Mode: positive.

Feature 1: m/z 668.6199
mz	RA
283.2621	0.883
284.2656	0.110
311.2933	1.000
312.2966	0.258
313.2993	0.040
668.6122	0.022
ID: Best ion formula, uncertain: C41H82NO5+. It comes off at 12.9 min.

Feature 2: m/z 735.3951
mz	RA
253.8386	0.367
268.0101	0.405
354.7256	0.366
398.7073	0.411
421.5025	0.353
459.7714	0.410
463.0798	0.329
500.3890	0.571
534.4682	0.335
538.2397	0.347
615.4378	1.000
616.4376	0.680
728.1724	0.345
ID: Unknown. It comes off at 11.8 min.

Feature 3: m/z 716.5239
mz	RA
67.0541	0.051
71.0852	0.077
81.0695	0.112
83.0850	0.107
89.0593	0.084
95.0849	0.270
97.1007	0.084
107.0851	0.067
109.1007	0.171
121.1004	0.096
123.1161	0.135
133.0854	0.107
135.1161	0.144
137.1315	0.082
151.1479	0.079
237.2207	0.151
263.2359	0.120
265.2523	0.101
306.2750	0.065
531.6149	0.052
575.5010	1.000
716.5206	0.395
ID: Lipid: PE 34:2 (C39H74NO8P, [M+H]+). It comes off at 12.8 min.

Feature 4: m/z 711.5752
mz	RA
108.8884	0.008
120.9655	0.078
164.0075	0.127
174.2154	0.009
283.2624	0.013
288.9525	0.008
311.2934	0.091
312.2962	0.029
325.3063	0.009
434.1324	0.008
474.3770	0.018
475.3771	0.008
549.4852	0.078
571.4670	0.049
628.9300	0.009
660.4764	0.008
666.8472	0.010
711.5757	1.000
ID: No annotation. It comes off at 12.5 min.

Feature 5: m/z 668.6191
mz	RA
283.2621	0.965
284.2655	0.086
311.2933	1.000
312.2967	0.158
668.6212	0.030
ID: Best ion formula, uncertain: C41H82NO5+. It comes off at 13.7 min.

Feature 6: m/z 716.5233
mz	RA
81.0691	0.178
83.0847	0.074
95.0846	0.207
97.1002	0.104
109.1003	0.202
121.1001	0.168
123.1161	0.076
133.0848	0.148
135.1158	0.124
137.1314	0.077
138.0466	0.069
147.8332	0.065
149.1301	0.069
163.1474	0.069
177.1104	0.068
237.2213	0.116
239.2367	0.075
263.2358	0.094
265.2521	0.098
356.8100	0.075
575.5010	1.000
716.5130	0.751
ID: Lipid: PE 34:2 (C39H74NO8P, [M+H]+). It comes off at 12.6 min.

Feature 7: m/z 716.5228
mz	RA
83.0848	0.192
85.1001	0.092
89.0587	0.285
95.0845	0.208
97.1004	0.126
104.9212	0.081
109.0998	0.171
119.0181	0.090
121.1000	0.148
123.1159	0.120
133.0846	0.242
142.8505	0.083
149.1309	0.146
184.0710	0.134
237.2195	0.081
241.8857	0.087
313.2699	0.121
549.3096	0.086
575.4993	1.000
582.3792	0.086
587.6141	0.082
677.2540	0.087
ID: Composition C39H75NO8P+; not identified further. Likely class: Glycerophospholipids. It comes off at 12.4 min.

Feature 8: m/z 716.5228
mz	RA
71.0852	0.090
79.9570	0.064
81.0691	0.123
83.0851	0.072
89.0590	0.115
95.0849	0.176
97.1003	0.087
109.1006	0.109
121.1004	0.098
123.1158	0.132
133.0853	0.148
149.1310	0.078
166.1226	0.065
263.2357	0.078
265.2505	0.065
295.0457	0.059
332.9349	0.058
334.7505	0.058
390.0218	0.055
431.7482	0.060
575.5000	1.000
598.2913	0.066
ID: phosphatidylethanolamine; PE 34:2; C39H74NO8P; [M+H]+. It comes off at 12.6 min.

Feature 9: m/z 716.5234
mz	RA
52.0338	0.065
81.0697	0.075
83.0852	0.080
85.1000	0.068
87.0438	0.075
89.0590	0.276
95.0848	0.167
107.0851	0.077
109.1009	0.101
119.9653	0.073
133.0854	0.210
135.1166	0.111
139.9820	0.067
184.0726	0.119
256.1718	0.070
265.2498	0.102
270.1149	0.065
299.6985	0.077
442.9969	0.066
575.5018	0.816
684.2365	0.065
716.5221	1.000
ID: Composition C39H75NO8P+; not identified further. Likely class: Glycerophospholipids. It comes off at 12.1 min.

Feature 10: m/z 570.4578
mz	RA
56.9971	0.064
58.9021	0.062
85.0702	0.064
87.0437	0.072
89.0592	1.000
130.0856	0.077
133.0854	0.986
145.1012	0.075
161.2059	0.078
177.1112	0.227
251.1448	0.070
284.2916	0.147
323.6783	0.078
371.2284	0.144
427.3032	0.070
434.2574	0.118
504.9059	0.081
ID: Likely formula C29H60O9 ([M+NH4]+, ion C29H64NO9+). Likely class: Organooxygen compounds. It comes off at 11.4 min.
Ranked candidates for C29H60O9 [M+NH4]+: CCCCCCCCCCCC(C)OCCOCCOCCOCCOCCOCCOCCOCCO, p=0.26; CCCCCCCCCCCCCOCCOCCOCCOCCOCCOCCOCCOCCO, p=0.14; CCCCCCCCCCC(CC)OCCOCCOCCOCCOCCOCCOCCOCCO (in silico), p=0.04; CCCCCCC(CCCCCC)OCCOCCOCCOCCOCCOCCOCCOCCO (in silico), p=0.03; something else, p=0.53

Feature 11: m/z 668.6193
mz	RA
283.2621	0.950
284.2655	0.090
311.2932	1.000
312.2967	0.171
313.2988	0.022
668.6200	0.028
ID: Best ion formula, uncertain: C41H82NO5+. It comes off at 13.4 min.

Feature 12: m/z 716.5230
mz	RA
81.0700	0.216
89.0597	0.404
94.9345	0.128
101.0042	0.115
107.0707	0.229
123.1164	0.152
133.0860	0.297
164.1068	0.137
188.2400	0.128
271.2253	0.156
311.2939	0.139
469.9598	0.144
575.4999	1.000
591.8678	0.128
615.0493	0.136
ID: Level 3: PE 34:2 | C39H74NO8P | [M+H]+. Only the total of carbons and double bonds is known. It comes off at 12.3 min.

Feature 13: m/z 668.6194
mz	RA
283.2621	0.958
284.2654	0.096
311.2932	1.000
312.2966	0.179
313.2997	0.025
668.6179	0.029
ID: Best ion formula, uncertain: C41H82NO5+. It comes off at 13.5 min.

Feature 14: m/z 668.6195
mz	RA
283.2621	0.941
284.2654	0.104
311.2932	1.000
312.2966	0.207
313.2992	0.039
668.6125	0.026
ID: Best ion formula, uncertain: C41H82NO5+. It comes off at 12.9 min.

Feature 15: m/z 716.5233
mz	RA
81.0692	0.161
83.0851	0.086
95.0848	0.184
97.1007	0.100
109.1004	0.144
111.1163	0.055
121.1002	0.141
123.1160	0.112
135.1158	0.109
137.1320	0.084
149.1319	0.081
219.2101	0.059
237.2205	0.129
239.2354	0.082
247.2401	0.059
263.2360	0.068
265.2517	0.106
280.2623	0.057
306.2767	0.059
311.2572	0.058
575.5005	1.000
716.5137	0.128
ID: PE 34:2, C39H74NO8P, [M+H]+; phosphatidylethanolamine by its class-specific fragments. Sum composition; the individual chains are not resolved. It comes off at 13.1 min.

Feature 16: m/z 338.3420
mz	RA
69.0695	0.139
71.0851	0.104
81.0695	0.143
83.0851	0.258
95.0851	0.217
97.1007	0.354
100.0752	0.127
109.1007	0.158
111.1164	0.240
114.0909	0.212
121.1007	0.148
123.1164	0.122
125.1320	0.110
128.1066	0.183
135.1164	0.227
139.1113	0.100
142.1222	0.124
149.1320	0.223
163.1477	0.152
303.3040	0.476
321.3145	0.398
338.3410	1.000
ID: FA 22:1 amide, C22H43NO, [M+H]+ (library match). It comes off at 11.5 min.

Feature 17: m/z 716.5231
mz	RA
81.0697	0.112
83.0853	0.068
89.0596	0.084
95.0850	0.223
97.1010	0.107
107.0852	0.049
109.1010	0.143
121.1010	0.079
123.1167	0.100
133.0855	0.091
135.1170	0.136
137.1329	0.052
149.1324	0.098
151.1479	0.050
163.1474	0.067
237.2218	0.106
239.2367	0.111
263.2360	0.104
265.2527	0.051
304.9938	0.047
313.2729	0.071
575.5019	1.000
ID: Level 3: PE 34:2 | C39H74NO8P | [M+H]+. It comes off at 13.0 min.

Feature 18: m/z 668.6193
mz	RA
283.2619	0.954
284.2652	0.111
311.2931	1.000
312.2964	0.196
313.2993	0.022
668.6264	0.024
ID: Best ion formula, uncertain: C41H82NO5+. It comes off at 13.7 min.

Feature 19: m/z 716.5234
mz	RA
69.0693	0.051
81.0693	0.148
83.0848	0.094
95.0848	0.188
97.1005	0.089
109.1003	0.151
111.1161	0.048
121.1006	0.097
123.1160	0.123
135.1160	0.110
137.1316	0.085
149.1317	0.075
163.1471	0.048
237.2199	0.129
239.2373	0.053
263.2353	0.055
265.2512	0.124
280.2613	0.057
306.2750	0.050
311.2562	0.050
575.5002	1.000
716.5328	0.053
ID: Lipid: PE 34:2 (C39H74NO8P, [M+H]+). It comes off at 13.5 min.

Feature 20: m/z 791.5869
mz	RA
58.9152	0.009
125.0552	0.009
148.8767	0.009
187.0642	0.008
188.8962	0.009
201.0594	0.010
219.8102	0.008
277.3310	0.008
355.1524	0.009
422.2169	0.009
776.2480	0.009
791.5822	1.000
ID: Unassigned. It comes off at 11.4 min.

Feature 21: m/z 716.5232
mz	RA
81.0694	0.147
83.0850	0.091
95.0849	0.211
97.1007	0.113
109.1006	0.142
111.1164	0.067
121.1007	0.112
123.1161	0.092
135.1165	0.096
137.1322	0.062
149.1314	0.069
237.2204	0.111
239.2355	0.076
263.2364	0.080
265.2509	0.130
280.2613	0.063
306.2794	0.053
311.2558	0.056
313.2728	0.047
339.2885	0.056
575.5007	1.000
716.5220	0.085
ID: phosphatidylethanolamine; PE 34:2; C39H74NO8P; [M+H]+. Sum composition; the individual chains are not resolved. It comes off at 13.2 min.

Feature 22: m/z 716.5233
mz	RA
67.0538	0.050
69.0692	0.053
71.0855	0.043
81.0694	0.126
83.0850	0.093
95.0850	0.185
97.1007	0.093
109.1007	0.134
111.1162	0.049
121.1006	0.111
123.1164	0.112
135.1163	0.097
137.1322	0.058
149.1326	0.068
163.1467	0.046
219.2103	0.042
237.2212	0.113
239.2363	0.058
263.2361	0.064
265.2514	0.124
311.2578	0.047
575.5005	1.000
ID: PE 34:2, C39H74NO8P, [M+H]+; phosphatidylethanolamine by its class-specific fragments. It comes off at 13.5 min.

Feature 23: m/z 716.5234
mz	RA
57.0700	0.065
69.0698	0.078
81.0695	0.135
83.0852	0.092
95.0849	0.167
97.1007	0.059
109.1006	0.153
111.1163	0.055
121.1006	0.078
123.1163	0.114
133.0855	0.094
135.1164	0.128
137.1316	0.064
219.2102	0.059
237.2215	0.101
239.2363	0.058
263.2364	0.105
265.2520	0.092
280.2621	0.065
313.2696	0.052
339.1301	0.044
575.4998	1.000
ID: PE 34:2, C39H74NO8P, [M+H]+; phosphatidylethanolamine by its class-specific fragments. It comes off at 12.9 min.

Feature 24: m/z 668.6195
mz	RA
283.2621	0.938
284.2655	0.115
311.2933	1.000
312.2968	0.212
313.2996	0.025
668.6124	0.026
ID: Best ion formula, uncertain: C41H82NO5+. It comes off at 13.1 min.

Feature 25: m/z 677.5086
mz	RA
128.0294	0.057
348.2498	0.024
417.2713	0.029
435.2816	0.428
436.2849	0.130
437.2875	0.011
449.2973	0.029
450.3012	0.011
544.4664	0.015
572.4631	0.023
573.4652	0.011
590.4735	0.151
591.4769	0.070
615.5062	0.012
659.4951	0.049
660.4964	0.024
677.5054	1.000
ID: Likely formula C37H70N2O7 ([M+Na]+, ion C37H70N2NaO7+). Likely class: Carboxylic acids and derivatives. It comes off at 12.8 min.
Ranked candidates for C37H70N2O7 [M+Na]+: CC(C)CCCCCCCCCCCC(=O)OC(CCCCCCCCCCCC(C)C)CC(=O)NCC(=O)NC(CO)C(=O)O, p=0.48; NAGlySer 15:0/17:0, CCCCCCCCCCCCCCC(=O)OC(CCCCCCCC)CCCCCCCC(=O)NCC(=O)NC(CO)C(=O)O, p=0.07; CCCC(C)CCCCCCCCCC(CC(=O)NCC(=O)NC(CO)C(=O)O)OC(=O)CCCCCCCCCCCC(C)C, p=0.05; something else, p=0.40

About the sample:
Source given for the study: environmental samples
Instrument: LTQ Orbitrap Elite
Latitude and longitude as deposited: 32.55 N, 117.08 W
Site: Tijuana River
Method: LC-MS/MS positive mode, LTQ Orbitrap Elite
Extract: PPL solid-phase extraction
Material: seawater or river water
Setting: river water (Tijuana River)
Data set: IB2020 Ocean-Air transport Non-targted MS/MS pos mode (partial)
